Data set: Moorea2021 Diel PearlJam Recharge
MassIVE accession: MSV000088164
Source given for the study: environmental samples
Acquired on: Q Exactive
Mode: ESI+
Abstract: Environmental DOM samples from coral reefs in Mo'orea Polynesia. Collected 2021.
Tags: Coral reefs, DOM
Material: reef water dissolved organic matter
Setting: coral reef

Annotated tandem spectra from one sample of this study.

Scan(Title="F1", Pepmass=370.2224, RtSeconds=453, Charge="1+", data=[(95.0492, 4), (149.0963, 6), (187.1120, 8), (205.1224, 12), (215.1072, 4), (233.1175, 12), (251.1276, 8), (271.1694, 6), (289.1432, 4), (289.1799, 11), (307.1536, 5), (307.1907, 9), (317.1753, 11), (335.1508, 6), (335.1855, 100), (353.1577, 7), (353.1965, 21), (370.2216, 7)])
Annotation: Likely formula C19H28O6 ([M+NH4]+, ion C19H32NO6+).
Annotated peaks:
  m/z 370.2216 C19H32NO6+ precursor
  m/z 353.1965 C19H29O6+ (NH3 lost)
  m/z 335.1855 C19H27O5+ (H2O + NH3 lost)
  m/z 317.1753 C19H25O4+ (2 H2O + NH3 lost)
  m/z 307.1907 C18H27O4+ (CH5NO2 lost)
  m/z 307.1536 C17H23O5+ (C2H9NO lost)
  m/z 289.1799 C18H25O3+ (CH7NO3 lost)
  m/z 289.1432 C17H21O4+ (C2H11NO2 lost)
  m/z 271.1694 C18H23O2+ (CH9NO4 lost)
  m/z 251.1276 C14H19O4+
  m/z 205.1224 C13H17O2+
  m/z 187.1120 C13H15O+
  m/z 149.0963 C10H13O+
  m/z 95.0492 C6H7O+

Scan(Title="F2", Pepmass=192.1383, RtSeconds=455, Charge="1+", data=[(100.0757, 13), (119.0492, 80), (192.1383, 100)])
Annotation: DEET, CCN(CC)C(=O)c1cccc(C)c1; C12H17NO, [M+H]+. No standard was run.
Annotated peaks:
  m/z 192.1383 C12H18NO+ precursor
  m/z 119.0492 C8H7O+ (piece *C(=O)c1cccc(C)c1)
  m/z 100.0757 C5H10NO+ (piece *C(=O)N(CC)CC)
Ranked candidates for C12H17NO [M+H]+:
  0.94 DEET, CCN(CC)C(=O)c1cccc(C)c1
  0.06 not listed

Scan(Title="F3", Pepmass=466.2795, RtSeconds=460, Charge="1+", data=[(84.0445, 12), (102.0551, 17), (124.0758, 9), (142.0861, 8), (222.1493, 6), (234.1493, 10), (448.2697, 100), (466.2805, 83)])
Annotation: Ion formula C25H40NO7+; adduct and structure open.
Annotated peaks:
  m/z 466.2805 C25H40NO7+ precursor
  m/z 448.2697 C25H38NO6+ (H2O lost)
  m/z 234.1493 C14H20NO2+
  m/z 222.1493 C13H20NO2+
  m/z 142.0861 C7H12NO2+
  m/z 124.0758 C7H10NO+
  m/z 102.0551 C4H8NO2+
  m/z 84.0445 C4H6NO+

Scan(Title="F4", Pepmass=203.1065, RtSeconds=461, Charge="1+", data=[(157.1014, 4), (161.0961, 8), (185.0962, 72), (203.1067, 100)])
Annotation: Ion formula C13H15O2+; adduct and structure open.
Annotated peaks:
  m/z 203.1067 C13H15O2+ precursor
  m/z 185.0962 C13H13O+ (H2O lost)
  m/z 161.0961 C11H13O+ (C2H2O lost)
  m/z 157.1014 C12H13+ (CH2O2 lost)

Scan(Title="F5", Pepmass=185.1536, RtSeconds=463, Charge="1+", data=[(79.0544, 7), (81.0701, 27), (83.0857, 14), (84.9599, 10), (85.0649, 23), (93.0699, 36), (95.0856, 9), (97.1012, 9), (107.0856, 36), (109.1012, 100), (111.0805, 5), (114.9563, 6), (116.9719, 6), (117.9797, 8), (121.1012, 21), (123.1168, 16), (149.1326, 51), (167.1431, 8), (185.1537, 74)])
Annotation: Likely formula C11H20O2 ([M+H]+, ion C11H21O2+).
Annotated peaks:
  m/z 185.1537 C11H21O2+ precursor
  m/z 167.1431 C11H19O+ (H2O lost)
  m/z 149.1326 C11H17+ (2 H2O lost)
  m/z 123.1168 C9H15+ (C2H6O2 lost)
  m/z 121.1012 C9H13+ (C2H8O2 lost)
  m/z 111.0805 C7H11O+ (C4H10O lost)
  m/z 109.1012 C8H13+ (C3H8O2 lost)
  m/z 107.0856 C8H11+ (C3H10O2 lost)
  m/z 97.1012 C7H13+ (C4H8O2 lost)
  m/z 95.0856 C7H11+ (C4H10O2 lost)
  m/z 93.0699 C7H9+ (C4H12O2 lost)
  m/z 85.0649 C5H9O+
  m/z 83.0857 C6H11+
  m/z 81.0701 C6H9+
  m/z 79.0544 C6H7+

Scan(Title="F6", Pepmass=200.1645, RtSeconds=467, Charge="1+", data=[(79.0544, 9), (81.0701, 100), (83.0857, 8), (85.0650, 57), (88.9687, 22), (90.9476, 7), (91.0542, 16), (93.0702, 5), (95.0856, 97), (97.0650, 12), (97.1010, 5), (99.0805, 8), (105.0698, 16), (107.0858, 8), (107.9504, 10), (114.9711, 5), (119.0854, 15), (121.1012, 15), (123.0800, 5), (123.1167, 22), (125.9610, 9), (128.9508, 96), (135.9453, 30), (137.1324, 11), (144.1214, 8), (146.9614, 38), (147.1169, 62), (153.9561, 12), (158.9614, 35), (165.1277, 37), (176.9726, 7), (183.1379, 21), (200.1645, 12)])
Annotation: Ion formula C11H22NO2+; adduct and structure open.
Annotated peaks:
  m/z 200.1645 C11H22NO2+ precursor
  m/z 183.1379 C11H19O2+ (NH3 lost)
  m/z 165.1277 C11H17O+ (H2O + NH3 lost)
  m/z 147.1169 C11H15+ (2 H2O + NH3 lost)
  m/z 137.1324 C10H17+ (CH5NO2 lost)
  m/z 123.1167 C9H15+ (C2H7NO2 lost)
  m/z 123.0800 C8H11O+ (C3H11NO lost)
  m/z 121.1012 C9H13+ (C2H9NO2 lost)
  m/z 119.0854 C9H11+ (C2H11NO2 lost)
  m/z 107.0858 C8H11+ (C3H11NO2 lost)
  m/z 105.0698 C8H9+ (C3H13NO2 lost)
  m/z 99.0805 C6H11O+
  m/z 97.1010 C7H13+
  m/z 97.0650 C6H9O+
  m/z 95.0856 C7H11+
  m/z 93.0702 C7H9+
  m/z 91.0542 C7H7+
  m/z 85.0650 C5H9O+
  m/z 83.0857 C6H11+
  m/z 81.0701 C6H9+
  m/z 79.0544 C6H7+

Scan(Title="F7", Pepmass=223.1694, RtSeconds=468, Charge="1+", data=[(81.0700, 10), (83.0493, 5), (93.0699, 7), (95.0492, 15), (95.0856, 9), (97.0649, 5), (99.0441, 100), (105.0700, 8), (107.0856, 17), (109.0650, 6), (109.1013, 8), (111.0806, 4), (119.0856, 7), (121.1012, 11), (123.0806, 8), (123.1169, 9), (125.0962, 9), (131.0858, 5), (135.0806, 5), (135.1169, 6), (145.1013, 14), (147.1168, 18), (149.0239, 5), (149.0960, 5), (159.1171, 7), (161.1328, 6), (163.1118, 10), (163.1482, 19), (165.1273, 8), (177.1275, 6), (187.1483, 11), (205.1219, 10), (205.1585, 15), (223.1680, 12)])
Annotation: Likely formula C14H22O2 ([M+H]+, ion C14H23O2+).
Annotated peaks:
  m/z 223.1680 C14H23O2+ precursor
  m/z 205.1585 C14H21O+ (H2O lost)
  m/z 187.1483 C14H19+ (2 H2O lost)
  m/z 177.1275 C12H17O+ (C2H6O lost)
  m/z 165.1273 C11H17O+ (C3H6O lost)
  m/z 163.1482 C12H19+ (C2H4O2 lost)
  m/z 163.1118 C11H15O+ (C3H8O lost)
  m/z 161.1328 C12H17+ (C2H6O2 lost)
  m/z 159.1171 C12H15+ (C2H8O2 lost)
  m/z 149.0960 C10H13O+ (C4H10O lost)
  m/z 147.1168 C11H15+ (C3H8O2 lost)
  m/z 145.1013 C11H13+ (C3H10O2 lost)
  m/z 135.1169 C10H15+ (C4H8O2 lost)
  m/z 135.0806 C9H11O+ (C5H12O lost)
  m/z 125.0962 C8H13O+ (C6H10O lost)
  m/z 123.1169 C9H15+
  m/z 123.0806 C8H11O+
  m/z 121.1012 C9H13+
  m/z 119.0856 C9H11+
  m/z 111.0806 C7H11O+
  m/z 109.1013 C8H13+
  m/z 109.0650 C7H9O+
  m/z 107.0856 C8H11+
  m/z 105.0700 C8H9+
  m/z 99.0441 C5H7O2+
  m/z 97.0649 C6H9O+
  m/z 95.0856 C7H11+
  m/z 95.0492 C6H7O+
  m/z 93.0699 C7H9+
  m/z 83.0493 C5H7O+
  m/z 81.0700 C6H9+

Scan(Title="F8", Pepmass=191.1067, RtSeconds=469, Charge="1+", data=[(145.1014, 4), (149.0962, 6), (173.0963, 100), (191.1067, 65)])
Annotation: Ion formula C12H15O2+; adduct and structure open.
Annotated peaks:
  m/z 191.1067 C12H15O2+ precursor
  m/z 173.0963 C12H13O+ (H2O lost)
  m/z 149.0962 C10H13O+ (C2H2O lost)
  m/z 145.1014 C11H13+ (CH2O2 lost)

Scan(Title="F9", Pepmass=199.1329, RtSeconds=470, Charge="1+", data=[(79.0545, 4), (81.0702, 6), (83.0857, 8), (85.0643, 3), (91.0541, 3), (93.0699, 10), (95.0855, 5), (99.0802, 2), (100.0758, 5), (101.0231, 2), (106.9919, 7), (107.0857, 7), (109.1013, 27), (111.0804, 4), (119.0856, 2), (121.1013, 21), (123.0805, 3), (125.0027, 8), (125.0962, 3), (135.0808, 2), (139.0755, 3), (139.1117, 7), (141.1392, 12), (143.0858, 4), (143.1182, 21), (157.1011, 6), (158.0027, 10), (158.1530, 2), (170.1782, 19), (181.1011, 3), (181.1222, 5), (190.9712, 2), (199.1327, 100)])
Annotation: Ion formula C11H19O3+; adduct and structure open.
Annotated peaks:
  m/z 199.1327 C11H19O3+ precursor
  m/z 181.1222 C11H17O2+ (H2O lost)
  m/z 139.1117 C9H15O+ (C2H4O2 lost)
  m/z 139.0755 C8H11O2+ (C3H8O lost)
  m/z 135.0808 C9H11O+ (C2H8O2 lost)
  m/z 125.0962 C8H13O+ (C3H6O2 lost)
  m/z 123.0805 C8H11O+ (C3H8O2 lost)
  m/z 121.1013 C9H13+ (C2H6O3 lost)
  m/z 119.0856 C9H11+ (C2H8O3 lost)
  m/z 111.0804 C7H11O+ (C4H8O2 lost)
  m/z 109.1013 C8H13+ (C3H6O3 lost)
  m/z 107.0857 C8H11+ (C3H8O3 lost)
  m/z 101.0231 C4H5O3+ (C7H14 lost)
  m/z 99.0802 C6H11O+
  m/z 95.0855 C7H11+
  m/z 93.0699 C7H9+
  m/z 91.0541 C7H7+
  m/z 85.0643 C5H9O+
  m/z 83.0857 C6H11+
  m/z 81.0702 C6H9+
  m/z 79.0545 C6H7+

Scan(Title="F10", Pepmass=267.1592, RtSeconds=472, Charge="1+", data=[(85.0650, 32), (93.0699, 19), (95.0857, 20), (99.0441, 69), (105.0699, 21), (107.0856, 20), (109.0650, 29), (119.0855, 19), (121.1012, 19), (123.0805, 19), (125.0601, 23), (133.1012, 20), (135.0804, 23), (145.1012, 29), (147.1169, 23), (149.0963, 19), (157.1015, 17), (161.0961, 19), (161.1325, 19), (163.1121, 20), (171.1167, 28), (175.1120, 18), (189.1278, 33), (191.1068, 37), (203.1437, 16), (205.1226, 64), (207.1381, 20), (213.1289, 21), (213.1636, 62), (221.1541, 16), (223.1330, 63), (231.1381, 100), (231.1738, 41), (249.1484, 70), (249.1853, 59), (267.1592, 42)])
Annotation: Ion formula C15H23O4+; adduct and structure open.
Annotated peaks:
  m/z 267.1592 C15H23O4+ precursor
  m/z 249.1484 C15H21O3+ (H2O lost)
  m/z 231.1381 C15H19O2+ (2 H2O lost)
  m/z 223.1330 C13H19O3+ (C2H4O lost)
  m/z 221.1541 C14H21O2+ (CH2O2 lost)
  m/z 207.1381 C13H19O2+ (C2H4O2 lost)
  m/z 205.1226 C13H17O2+ (C2H6O2 lost)
  m/z 203.1437 C14H19O+ (CH2O2 + H2O lost)
  m/z 191.1068 C12H15O2+ (C3H8O2 lost)
  m/z 189.1278 C13H17O+ (C2H6O3 lost)
  m/z 175.1120 C12H15O+ (C3H8O3 lost)
  m/z 171.1167 C13H15+ (C2H8O4 lost)
  m/z 163.1121 C11H15O+
  m/z 161.1325 C12H17+
  m/z 161.0961 C11H13O+
  m/z 157.1015 C12H13+
  m/z 149.0963 C10H13O+
  m/z 147.1169 C11H15+
  m/z 145.1012 C11H13+
  m/z 135.0804 C9H11O+
  m/z 133.1012 C10H13+
  m/z 125.0601 C7H9O2+
  m/z 123.0805 C8H11O+
  m/z 121.1012 C9H13+
  m/z 119.0855 C9H11+
  m/z 109.0650 C7H9O+
  m/z 107.0856 C8H11+
  m/z 105.0699 C8H9+
  m/z 99.0441 C5H7O2+
  m/z 95.0857 C7H11+
  m/z 93.0699 C7H9+
  m/z 85.0650 C5H9O+

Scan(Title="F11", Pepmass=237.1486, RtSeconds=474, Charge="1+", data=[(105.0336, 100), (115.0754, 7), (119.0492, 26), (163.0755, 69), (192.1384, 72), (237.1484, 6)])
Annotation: Likely formula C14H20O3 ([M+H]+, ion C14H21O3+). Likely class: Benzene and substituted derivatives.
Annotated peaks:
  m/z 237.1484 C14H21O3+ precursor
  m/z 163.0755 C10H11O2+ (C4H10O lost)
  m/z 119.0492 C8H7O+
  m/z 115.0754 C6H11O2+
  m/z 105.0336 C7H5O+

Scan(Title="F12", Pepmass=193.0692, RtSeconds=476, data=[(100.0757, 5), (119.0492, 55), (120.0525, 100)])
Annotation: Not annotated.

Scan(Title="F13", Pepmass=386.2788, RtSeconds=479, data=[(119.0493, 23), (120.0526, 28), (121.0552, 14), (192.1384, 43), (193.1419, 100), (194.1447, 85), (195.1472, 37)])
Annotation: No confident match or formula.

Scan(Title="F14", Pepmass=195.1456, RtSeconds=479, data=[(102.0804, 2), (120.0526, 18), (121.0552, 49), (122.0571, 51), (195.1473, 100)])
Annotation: No annotation.

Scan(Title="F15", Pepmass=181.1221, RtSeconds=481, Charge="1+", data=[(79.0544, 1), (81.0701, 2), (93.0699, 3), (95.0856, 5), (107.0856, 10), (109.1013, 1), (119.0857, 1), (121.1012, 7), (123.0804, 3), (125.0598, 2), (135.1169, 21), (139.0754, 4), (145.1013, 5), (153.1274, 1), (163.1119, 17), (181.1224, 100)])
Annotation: Level 2: Dihydroactinidiolide | C11H16O2 | [M+H]+ | CC1(C)CCCC2(C)OC(=O)C=C12.
Annotated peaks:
  m/z 181.1224 C11H17O2+ precursor
  m/z 163.1119 C11H15O+ (H2O lost)
  m/z 153.1274 C10H17O+ (CO lost)
  m/z 145.1013 C11H13+ (2 H2O lost)
  m/z 139.0754 C8H11O2+ (C3H6 lost)
  m/z 135.1169 C10H15+ (CH2O2 lost)
  m/z 125.0598 C7H9O2+ (C4H8 lost)
  m/z 123.0804 C8H11O+ (C3H6O lost)
  m/z 121.1012 C9H13+ (C2H4O2 lost)
  m/z 119.0857 C9H11+ (C2H6O2 lost)
  m/z 109.1013 C8H13+ (C3H4O2 lost)
  m/z 107.0856 C8H11+ (C3H6O2 lost)
  m/z 95.0856 C7H11+ (C4H6O2 lost)
  m/z 93.0699 C7H9+ (C4H8O2 lost)
  m/z 81.0701 C6H9+
  m/z 79.0544 C6H7+

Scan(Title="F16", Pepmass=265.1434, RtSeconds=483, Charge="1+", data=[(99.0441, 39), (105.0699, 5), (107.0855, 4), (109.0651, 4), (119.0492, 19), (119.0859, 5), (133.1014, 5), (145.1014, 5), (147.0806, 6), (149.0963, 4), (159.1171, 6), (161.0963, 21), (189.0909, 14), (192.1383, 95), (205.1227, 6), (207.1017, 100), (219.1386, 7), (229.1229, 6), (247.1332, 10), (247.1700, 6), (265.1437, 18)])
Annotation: Ion formula C15H21O4+; adduct and structure open.
Annotated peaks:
  m/z 265.1437 C15H21O4+ precursor
  m/z 247.1332 C15H19O3+ (H2O lost)
  m/z 229.1229 C15H17O2+ (2 H2O lost)
  m/z 219.1386 C14H19O2+ (CH2O2 lost)
  m/z 207.1017 C12H15O3+ (C3H6O lost)
  m/z 205.1227 C13H17O2+ (C2H4O2 lost)
  m/z 189.0909 C12H13O2+ (C3H8O2 lost)
  m/z 161.0963 C11H13O+
  m/z 159.1171 C12H15+
  m/z 149.0963 C10H13O+
  m/z 147.0806 C10H11O+
  m/z 145.1014 C11H13+
  m/z 133.1014 C10H13+
  m/z 119.0859 C9H11+
  m/z 119.0492 C8H7O+
  m/z 109.0651 C7H9O+
  m/z 107.0855 C8H11+
  m/z 105.0699 C8H9+
  m/z 99.0441 C5H7O2+

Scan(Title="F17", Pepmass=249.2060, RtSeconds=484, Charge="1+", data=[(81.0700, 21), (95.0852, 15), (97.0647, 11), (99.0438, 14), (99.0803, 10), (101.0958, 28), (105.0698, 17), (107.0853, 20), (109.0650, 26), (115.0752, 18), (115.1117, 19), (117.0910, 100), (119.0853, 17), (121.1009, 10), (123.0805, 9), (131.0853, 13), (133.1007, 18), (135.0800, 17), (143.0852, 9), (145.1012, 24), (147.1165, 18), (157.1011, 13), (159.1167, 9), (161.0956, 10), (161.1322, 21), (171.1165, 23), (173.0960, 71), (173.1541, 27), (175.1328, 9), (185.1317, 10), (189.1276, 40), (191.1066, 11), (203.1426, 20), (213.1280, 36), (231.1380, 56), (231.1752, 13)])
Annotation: Likely formula C13H28O4 ([M+H]+, ion C13H29O4+). Likely class: Organooxygen compounds.
Annotated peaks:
  m/z 175.1328 C9H19O3+ (C4H10O lost)
  m/z 173.1541 C10H21O2+ (C3H8O2 lost)
  m/z 161.1322 C12H17+ (CH12O4 lost)
  m/z 147.1165 C11H15+
  m/z 133.1007 C10H13+
  m/z 123.0805 C8H11O+
  m/z 121.1009 C9H13+
  m/z 119.0853 C9H11+
  m/z 117.0910 C6H13O2+
  m/z 115.1117 C7H15O+
  m/z 115.0752 C6H11O2+
  m/z 109.0650 C7H9O+
  m/z 107.0853 C8H11+
  m/z 105.0698 C8H9+
  m/z 101.0958 C6H13O+
  m/z 99.0803 C6H11O+
  m/z 99.0438 C5H7O2+
  m/z 97.0647 C6H9O+
  m/z 95.0852 C7H11+
  m/z 81.0700 C6H9+

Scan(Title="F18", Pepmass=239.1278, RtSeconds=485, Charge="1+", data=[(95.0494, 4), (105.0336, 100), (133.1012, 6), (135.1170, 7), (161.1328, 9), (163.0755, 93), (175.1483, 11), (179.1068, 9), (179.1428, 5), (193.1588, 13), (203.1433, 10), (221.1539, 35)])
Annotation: Likely formula C13H18O4 ([M+H]+, ion C13H19O4+).
Annotated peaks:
  m/z 179.1068 C11H15O2+ (C2H4O2 lost)
  m/z 163.0755 C10H11O2+ (C3H8O2 lost)
  m/z 161.1328 C12H17+ (CH2O4 lost)
  m/z 135.1170 C10H15+
  m/z 133.1012 C10H13+
  m/z 105.0336 C7H5O+
  m/z 95.0494 C6H7O+
